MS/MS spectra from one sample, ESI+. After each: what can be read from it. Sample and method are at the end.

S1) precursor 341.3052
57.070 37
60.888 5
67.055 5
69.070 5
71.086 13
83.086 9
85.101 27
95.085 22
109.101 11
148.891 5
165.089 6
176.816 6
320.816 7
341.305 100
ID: The ion is C21H41O3+. Retention time: 7.7 min.
Peaks:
  m/z 57.070 C4H9+
  m/z 67.055 C5H7+
  m/z 69.070 C5H9+
  m/z 71.086 C5H11+
  m/z 83.086 C6H11+
  m/z 85.101 C6H13+
  m/z 95.085 C7H11+
  m/z 109.101 C8H13+
  m/z 341.305 precursor

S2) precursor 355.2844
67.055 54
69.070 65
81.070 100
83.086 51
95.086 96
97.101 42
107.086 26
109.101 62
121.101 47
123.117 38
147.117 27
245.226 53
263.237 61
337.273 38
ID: Likely formula C21H38O4 ([M+H]+, ion C21H39O4+). Likely class: Fatty Acyls. Retention time: 7.3 min.
Peaks:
  m/z 67.055 C5H7+
  m/z 69.070 C5H9+
  m/z 81.070 C6H9+
  m/z 83.086 C6H11+
  m/z 95.086 C7H11+
  m/z 97.101 C7H13+
  m/z 107.086 C8H11+
  m/z 109.101 C8H13+
  m/z 121.101 C9H13+
  m/z 123.117 C9H15+
  m/z 147.117 C11H15+
  m/z 245.226 C18H29+
  m/z 263.237 C18H31O+ (C3H8O3 lost)
  m/z 337.273 C21H37O3+ (H2O lost)

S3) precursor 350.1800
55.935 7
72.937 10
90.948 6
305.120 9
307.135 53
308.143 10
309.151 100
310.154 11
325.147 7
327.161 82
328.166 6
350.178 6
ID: No annotation. Retention time: 7.7 min.

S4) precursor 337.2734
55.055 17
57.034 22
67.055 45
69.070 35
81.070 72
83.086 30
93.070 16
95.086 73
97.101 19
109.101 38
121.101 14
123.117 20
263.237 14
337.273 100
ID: The ion is C21H37O3+. Retention time: 7.3 min.
Peaks:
  m/z 55.055 C4H7+
  m/z 57.034 C3H5O+
  m/z 67.055 C5H7+
  m/z 69.070 C5H9+
  m/z 81.070 C6H9+
  m/z 83.086 C6H11+
  m/z 93.070 C7H9+
  m/z 95.086 C7H11+
  m/z 97.101 C7H13+
  m/z 109.101 C8H13+
  m/z 121.101 C9H13+
  m/z 123.117 C9H15+
  m/z 263.237 C18H31O+ (C3H6O2 lost)
  m/z 337.273 precursor

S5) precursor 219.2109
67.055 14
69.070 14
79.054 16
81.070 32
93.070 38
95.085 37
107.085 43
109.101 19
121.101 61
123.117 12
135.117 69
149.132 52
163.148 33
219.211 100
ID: The ion is C16H27+. Retention time: 7.6 min.
Peaks:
  m/z 67.055 C5H7+
  m/z 69.070 C5H9+
  m/z 79.054 C6H7+
  m/z 81.070 C6H9+
  m/z 93.070 C7H9+
  m/z 95.085 C7H11+
  m/z 107.085 C8H11+
  m/z 109.101 C8H13+
  m/z 121.101 C9H13+ (C7H14 lost)
  m/z 123.117 C9H15+ (C7H12 lost)
  m/z 135.117 C10H15+ (C6H12 lost)
  m/z 149.132 C11H17+ (C5H10 lost)
  m/z 163.148 C12H19+ (C4H8 lost)
  m/z 219.211 precursor

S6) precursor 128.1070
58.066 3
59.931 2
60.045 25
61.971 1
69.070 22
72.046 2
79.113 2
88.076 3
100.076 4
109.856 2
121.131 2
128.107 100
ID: The ion is C7H14NO+. Retention time: 11.7 min.
Peaks:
  m/z 58.066 C3H8N+ (C4H6O lost)
  m/z 60.045 C2H6NO+ (C5H8 lost)
  m/z 69.070 C5H9+ (C2H5NO lost)
  m/z 88.076 C4H10NO+ (C3H4 lost)
  m/z 100.076 C5H10NO+ (C2H4 lost)
  m/z 128.107 precursor
Candidates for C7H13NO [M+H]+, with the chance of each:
  N-cyclopentylacetamide, CC(=O)NC1CCCC1 (0.17)
  2,4,4-trimethyl-5,6-dihydro-1,3-oxazine, CC1=NC(C)(C)CCO1 (0.04)
  none of these (0.79)

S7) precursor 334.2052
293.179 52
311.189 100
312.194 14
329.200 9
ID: No confident match or formula. Retention time: 7.7 min.

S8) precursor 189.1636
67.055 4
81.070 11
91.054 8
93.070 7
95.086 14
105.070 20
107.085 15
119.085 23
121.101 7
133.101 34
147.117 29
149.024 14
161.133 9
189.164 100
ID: The ion is C14H21+. Retention time: 7.9 min.
Peaks:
  m/z 67.055 C5H7+
  m/z 81.070 C6H9+
  m/z 91.054 C7H7+ (C7H14 lost)
  m/z 93.070 C7H9+ (C7H12 lost)
  m/z 95.086 C7H11+ (C7H10 lost)
  m/z 105.070 C8H9+ (C6H12 lost)
  m/z 107.085 C8H11+ (C6H10 lost)
  m/z 119.085 C9H11+ (C5H10 lost)
  m/z 121.101 C9H13+ (C5H8 lost)
  m/z 133.101 C10H13+ (C4H8 lost)
  m/z 147.117 C11H15+ (C3H6 lost)
  m/z 161.133 C12H17+ (C2H4 lost)
  m/z 189.164 precursor
Candidates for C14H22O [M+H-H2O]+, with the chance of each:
  C=C(C)C1CCC2(C)CCC(O)C=C2C1 (0.09)
  CC1(O)CCC2C=CCC3C(C21)C3(C)C (in silico) (0.03)
  CC1=CC2(C=CC(C)O2)C(C(C)C)CC1 (0.03)
  none of these (0.85)

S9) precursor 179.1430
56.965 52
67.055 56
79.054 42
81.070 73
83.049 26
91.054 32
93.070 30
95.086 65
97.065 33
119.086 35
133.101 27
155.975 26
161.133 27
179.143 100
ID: The ion is C12H19O+. Retention time: 7.5 min.
Peaks:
  m/z 67.055 C5H7+
  m/z 79.054 C6H7+
  m/z 81.070 C6H9+ (C6H10O lost)
  m/z 83.049 C5H7O+ (C7H12 lost)
  m/z 91.054 C7H7+ (C5H12O lost)
  m/z 93.070 C7H9+ (C5H10O lost)
  m/z 95.086 C7H11+ (C5H8O lost)
  m/z 97.065 C6H9O+ (C6H10 lost)
  m/z 119.086 C9H11+ (C3H8O lost)
  m/z 133.101 C10H13+ (C2H6O lost)
  m/z 161.133 C12H17+ (H2O lost)
  m/z 179.143 precursor

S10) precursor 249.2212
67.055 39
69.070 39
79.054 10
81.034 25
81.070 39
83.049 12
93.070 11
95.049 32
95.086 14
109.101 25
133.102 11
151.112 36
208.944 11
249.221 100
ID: The ion is C17H29O+. Retention time: 7.5 min.
Peaks:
  m/z 67.055 C5H7+
  m/z 69.070 C5H9+
  m/z 79.054 C6H7+
  m/z 81.034 C5H5O+
  m/z 81.070 C6H9+
  m/z 83.049 C5H7O+
  m/z 93.070 C7H9+
  m/z 95.049 C6H7O+
  m/z 95.086 C7H11+
  m/z 109.101 C8H13+
  m/z 133.102 C10H13+
  m/z 151.112 C10H15O+ (C7H14 lost)
  m/z 249.221 precursor

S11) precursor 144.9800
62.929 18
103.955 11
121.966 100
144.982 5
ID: Unassigned. Retention time: 11.5 min.

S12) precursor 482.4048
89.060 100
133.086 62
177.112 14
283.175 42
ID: Likely formula C25H52O7 ([M+NH4]+, ion C25H56NO7+). Likely class: Organooxygen compounds. Retention time: 7.3 min.
Peaks:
  m/z 283.175 C12H27O7+
Candidates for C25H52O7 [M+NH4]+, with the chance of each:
  CCCCCCCCCCCCCOCCOCCOCCOCCOCCOCCO (0.28)
  CCCCCCCCCCCC(C)OCCOCCOCCOCCOCCOCCO (in silico) (0.06)
  none of these (0.66)

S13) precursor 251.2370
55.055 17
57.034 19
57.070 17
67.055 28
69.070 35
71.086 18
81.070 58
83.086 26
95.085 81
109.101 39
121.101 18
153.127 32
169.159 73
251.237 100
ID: The ion is C17H31O+. Likely class: Organooxygen compounds. Retention time: 7.8 min.
Peaks:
  m/z 55.055 C4H7+
  m/z 57.034 C3H5O+
  m/z 57.070 C4H9+
  m/z 67.055 C5H7+
  m/z 69.070 C5H9+
  m/z 71.086 C5H11+
  m/z 81.070 C6H9+
  m/z 83.086 C6H11+
  m/z 95.085 C7H11+
  m/z 109.101 C8H13+
  m/z 121.101 C9H13+
  m/z 153.127 C10H17O+ (C7H14 lost)
  m/z 169.159 C11H21O+ (C6H10 lost)
  m/z 251.237 precursor

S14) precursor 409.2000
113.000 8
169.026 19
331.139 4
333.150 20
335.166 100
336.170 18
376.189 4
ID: Unassigned. Retention time: 7.4 min.

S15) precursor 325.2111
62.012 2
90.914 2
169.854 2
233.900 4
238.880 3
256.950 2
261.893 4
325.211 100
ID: No confident match or formula. Retention time: 7.9 min.

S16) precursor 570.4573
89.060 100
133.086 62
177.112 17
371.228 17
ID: Likely formula C29H60O9 ([M+NH4]+, ion C29H64NO9+). Retention time: 7.3 min.
Peaks:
  m/z 89.060 C4H9O2+
  m/z 133.086 C6H13O3+
  m/z 177.112 C8H17O4+
  m/z 371.228 C16H35O9+
Candidates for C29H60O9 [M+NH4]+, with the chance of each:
  CCCCCCCCCCCC(C)OCCOCCOCCOCCOCCOCCOCCOCCO (0.26)
  CCCCCCCCCCCCCOCCOCCOCCOCCOCCOCCOCCOCCO (0.14)
  CCCCCCCCCCC(CC)OCCOCCOCCOCCOCCOCCOCCOCCO (in silico) (0.04)
  CCCCCCC(CCCCCC)OCCOCCOCCOCCOCCOCCOCCOCCO (in silico) (0.03)
  none of these (0.53)

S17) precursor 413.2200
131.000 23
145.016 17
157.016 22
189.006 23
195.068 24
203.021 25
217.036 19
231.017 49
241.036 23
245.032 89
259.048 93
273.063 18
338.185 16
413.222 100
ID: No confident match or formula. Retention time: 7.8 min.

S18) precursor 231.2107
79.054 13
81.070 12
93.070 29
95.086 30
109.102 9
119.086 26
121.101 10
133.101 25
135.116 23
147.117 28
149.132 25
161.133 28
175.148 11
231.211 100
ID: The ion is C17H27+. Retention time: 7.5 min.
Peaks:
  m/z 79.054 C6H7+
  m/z 81.070 C6H9+
  m/z 93.070 C7H9+
  m/z 95.086 C7H11+
  m/z 109.102 C8H13+
  m/z 119.086 C9H11+
  m/z 121.101 C9H13+
  m/z 133.101 C10H13+ (C7H14 lost)
  m/z 135.116 C10H15+ (C7H12 lost)
  m/z 147.117 C11H15+ (C6H12 lost)
  m/z 149.132 C11H17+ (C6H10 lost)
  m/z 161.133 C12H17+ (C5H10 lost)
  m/z 175.148 C13H19+ (C4H8 lost)
  m/z 231.211 precursor

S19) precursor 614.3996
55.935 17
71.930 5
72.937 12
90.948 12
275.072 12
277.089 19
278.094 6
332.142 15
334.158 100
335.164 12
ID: Unassigned. Retention time: 7.9 min.

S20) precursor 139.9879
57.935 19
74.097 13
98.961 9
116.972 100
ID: No confident match or formula. Retention time: 8.4 min.

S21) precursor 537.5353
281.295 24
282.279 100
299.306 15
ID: Likely formula C34H68N2O2 ([M+H]+, ion C34H69N2O2+). Retention time: 11.7 min.
Peaks:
  m/z 281.295 C18H37N2+
  m/z 282.279 C18H36NO+
  m/z 299.306 C18H39N2O+
Candidates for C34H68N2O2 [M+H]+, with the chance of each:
  N-[2-(hexadecanoylamino)ethyl]hexadecanamide, CCCCCCCCCCCCCCCC(=O)NCCNC(=O)CCCCCCCCCCCCCCC (0.57)
  none of these (0.43)

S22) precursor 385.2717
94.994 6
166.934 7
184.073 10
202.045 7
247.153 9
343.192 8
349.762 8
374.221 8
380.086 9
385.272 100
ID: Unassigned. Retention time: 7.9 min.

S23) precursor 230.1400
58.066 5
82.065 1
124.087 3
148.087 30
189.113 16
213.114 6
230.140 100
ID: The ion is C12H16N5+. Retention time: 11.8 min.
Peaks:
  m/z 58.066 C3H8N+
  m/z 82.065 C5H8N+
  m/z 124.087 C6H10N3+
  m/z 148.087 C8H10N3+ (C4H6N2 lost)
  m/z 189.113 C10H13N4+ (C2H3N lost)
  m/z 213.114 C12H13N4+ (NH3 lost)
  m/z 230.140 precursor

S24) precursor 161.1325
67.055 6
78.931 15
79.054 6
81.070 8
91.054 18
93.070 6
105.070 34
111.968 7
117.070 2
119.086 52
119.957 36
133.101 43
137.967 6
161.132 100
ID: The ion is C12H17+. Retention time: 7.9 min.
Peaks:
  m/z 67.055 C5H7+ (C7H10 lost)
  m/z 79.054 C6H7+ (C6H10 lost)
  m/z 81.070 C6H9+ (C6H8 lost)
  m/z 91.054 C7H7+ (C5H10 lost)
  m/z 93.070 C7H9+ (C5H8 lost)
  m/z 105.070 C8H9+ (C4H8 lost)
  m/z 117.070 C9H9+ (C3H8 lost)
  m/z 119.086 C9H11+ (C3H6 lost)
  m/z 133.101 C10H13+ (C2H4 lost)
  m/z 161.132 precursor
Candidates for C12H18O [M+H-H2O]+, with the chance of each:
  CC1(C)C2CC=C(C3(O)CC3)C1C2 (0.13)
  2-ethenyl-6-ethylidenebicyclo[2.2.2]octan-2-ol, C=CC1(O)CC2CCC1C(=CC)C2 (0.08)
  none of these (0.79)

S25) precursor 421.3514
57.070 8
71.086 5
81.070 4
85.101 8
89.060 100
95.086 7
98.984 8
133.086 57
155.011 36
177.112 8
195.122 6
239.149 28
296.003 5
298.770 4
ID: Likely formula C23H48O6 ([M+H]+, ion C23H49O6+). Retention time: 7.4 min.
Peaks:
  m/z 57.070 C4H9+
  m/z 71.086 C5H11+
  m/z 81.070 C6H9+
  m/z 85.101 C6H13+
  m/z 95.086 C7H11+
  m/z 195.122 C8H19O5+
  m/z 239.149 C10H23O6+
Candidates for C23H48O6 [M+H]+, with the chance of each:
  2-[2-[2-[2-(2-tridecoxyethoxy)ethoxy]ethoxy]ethoxy]ethanol, CCCCCCCCCCCCCOCCOCCOCCOCCOCCO (0.12)
  CCCCCCCCCCCC(C)OCCOCCOCCOCCOCCO (in silico) (0.03)
  none of these (0.85)

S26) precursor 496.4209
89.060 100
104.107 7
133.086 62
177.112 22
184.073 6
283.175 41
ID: Likely formula C26H54O7 ([M+NH4]+, ion C26H58NO7+). Retention time: 7.8 min.
Peaks:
  m/z 283.175 C12H27O7+
Candidates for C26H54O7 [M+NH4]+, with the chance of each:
  3,6,9,12,15,18-Hexaoxadotriacontan-1-ol, CCCCCCCCCCCCCCOCCOCCOCCOCCOCCOCCO (0.30)
  CCCCCCCCCCCCC(C)OCCOCCOCCOCCOCCOCCO (in silico) (0.07)
  none of these (0.63)

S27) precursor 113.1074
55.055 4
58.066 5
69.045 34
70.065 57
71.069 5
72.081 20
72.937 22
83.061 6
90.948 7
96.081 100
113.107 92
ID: Likely formula C6H12N2 ([M+H]+, ion C6H13N2+). Retention time: 11.7 min.
Peaks:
  m/z 55.055 C4H7+ (C2H6N2 lost)
  m/z 58.066 C3H8N+ (C3H5N lost)
  m/z 69.045 C3H5N2+ (C3H8 lost)
  m/z 70.065 C4H8N+ (C2H5N lost)
  m/z 72.081 C4H10N+ (C2H3N lost)
  m/z 83.061 C4H7N2+ (C2H6 lost)
  m/z 96.081 C6H10N+ (NH3 lost)
  m/z 113.107 precursor
Candidates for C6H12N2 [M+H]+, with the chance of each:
  2,4,5-trimethyl-2,3-dihydro-1H-imidazole, CC1=C(C)NC(C)N1 (0.06)
  5,6-dimethyl-1,2,3,6-tetrahydropyrazine, CC1=NCCNC1C (0.06)
  none of these (0.88)

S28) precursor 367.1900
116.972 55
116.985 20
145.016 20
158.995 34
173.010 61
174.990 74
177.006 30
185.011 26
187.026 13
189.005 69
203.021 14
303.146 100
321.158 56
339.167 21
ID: No annotation. Retention time: 7.5 min.

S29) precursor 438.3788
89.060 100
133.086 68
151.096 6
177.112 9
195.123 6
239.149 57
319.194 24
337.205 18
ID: Likely formula C23H48O6 ([M+NH4]+, ion C23H52NO6+). Likely class: Organooxygen compounds. Retention time: 7.4 min.
Peaks:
  m/z 151.096 C6H15O4+
  m/z 195.123 C8H19O5+
  m/z 239.149 C10H23O6+
Candidates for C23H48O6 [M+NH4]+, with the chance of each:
  2-[2-[2-[2-(2-tridecoxyethoxy)ethoxy]ethoxy]ethoxy]ethanol, CCCCCCCCCCCCCOCCOCCOCCOCCOCCO (0.14)
  CCCCCCCCCCCC(C)OCCOCCOCCOCCOCCO (in silico) (0.09)
  CCCCCCCC(CCCCC)OCCOCCOCCOCCOCCO (0.03)
  none of these (0.74)

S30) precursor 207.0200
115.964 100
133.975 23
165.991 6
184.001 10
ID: Unassigned. Retention time: 8.0 min.

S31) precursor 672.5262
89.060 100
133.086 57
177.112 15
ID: Likely formula C34H70O11 ([M+NH4]+, ion C34H74NO11+). Retention time: 7.6 min.
Peaks:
  m/z 89.060 C4H9O2+
  m/z 133.086 C6H13O3+
  m/z 177.112 C8H17O4+
Candidates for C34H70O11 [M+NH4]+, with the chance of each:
  CCCCCCCCCCCCCCOCCOCCOCCOCCOCCOCCOCCOCCOCCOCCO (0.28)
  CCCCCCCCCCCCC(C)OCCOCCOCCOCCOCCOCCOCCOCCOCCOCCO (in silico) (0.05)
  none of these (0.67)

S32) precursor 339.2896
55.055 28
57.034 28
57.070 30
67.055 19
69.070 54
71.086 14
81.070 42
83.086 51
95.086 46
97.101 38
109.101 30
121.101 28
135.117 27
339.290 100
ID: The ion is C21H39O3+. Retention time: 7.7 min.
Peaks:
  m/z 55.055 C4H7+
  m/z 57.034 C3H5O+
  m/z 57.070 C4H9+
  m/z 67.055 C5H7+
  m/z 69.070 C5H9+
  m/z 71.086 C5H11+
  m/z 81.070 C6H9+
  m/z 83.086 C6H11+
  m/z 95.086 C7H11+
  m/z 97.101 C7H13+
  m/z 109.101 C8H13+
  m/z 121.101 C9H13+
  m/z 135.117 C10H15+
  m/z 339.290 precursor

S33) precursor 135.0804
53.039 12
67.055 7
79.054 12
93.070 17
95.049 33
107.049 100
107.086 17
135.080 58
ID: The ion is C9H11O+. Retention time: 7.4 min.
Peaks:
  m/z 53.039 C4H5+ (C5H6O lost)
  m/z 67.055 C5H7+ (C4H4O lost)
  m/z 79.054 C6H7+ (C3H4O lost)
  m/z 93.070 C7H9+ (C2H2O lost)
  m/z 95.049 C6H7O+ (C3H4 lost)
  m/z 107.049 C7H7O+ (C2H4 lost)
  m/z 107.086 C8H11+ (CO lost)
  m/z 135.080 precursor

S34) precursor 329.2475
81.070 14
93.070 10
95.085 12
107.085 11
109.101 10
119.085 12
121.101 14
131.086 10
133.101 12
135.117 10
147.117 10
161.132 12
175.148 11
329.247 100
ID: The ion is C22H33O2+. Retention time: 7.8 min.
Peaks:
  m/z 81.070 C6H9+
  m/z 93.070 C7H9+
  m/z 95.085 C7H11+
  m/z 107.085 C8H11+
  m/z 109.101 C8H13+
  m/z 119.085 C9H11+
  m/z 121.101 C9H13+
  m/z 131.086 C10H11+
  m/z 133.101 C10H13+
  m/z 135.117 C10H15+
  m/z 147.117 C11H15+
  m/z 161.132 C12H17+
  m/z 175.148 C13H19+
  m/z 329.247 precursor

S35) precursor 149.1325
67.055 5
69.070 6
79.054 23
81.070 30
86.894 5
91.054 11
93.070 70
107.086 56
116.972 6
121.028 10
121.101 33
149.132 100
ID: The ion is C11H17+. Retention time: 7.9 min.
Peaks:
  m/z 67.055 C5H7+ (C6H10 lost)
  m/z 69.070 C5H9+ (C6H8 lost)
  m/z 79.054 C6H7+ (C5H10 lost)
  m/z 81.070 C6H9+ (C5H8 lost)
  m/z 91.054 C7H7+ (C4H10 lost)
  m/z 93.070 C7H9+ (C4H8 lost)
  m/z 107.086 C8H11+ (C3H6 lost)
  m/z 121.101 C9H13+ (C2H4 lost)
  m/z 149.132 precursor

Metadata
Source: Mus musculus
Instrument: Q Exactive
Preparation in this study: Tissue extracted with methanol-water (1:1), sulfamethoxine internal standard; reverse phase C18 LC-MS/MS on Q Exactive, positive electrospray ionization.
Sample metadata: extract: methanol-water (1:1); material: uterine cervix; sex: female; method: C18 reverse phase, positive ESI, Q Exactive
Dataset: ABX 3D Mouse Plates 17-21
Accession: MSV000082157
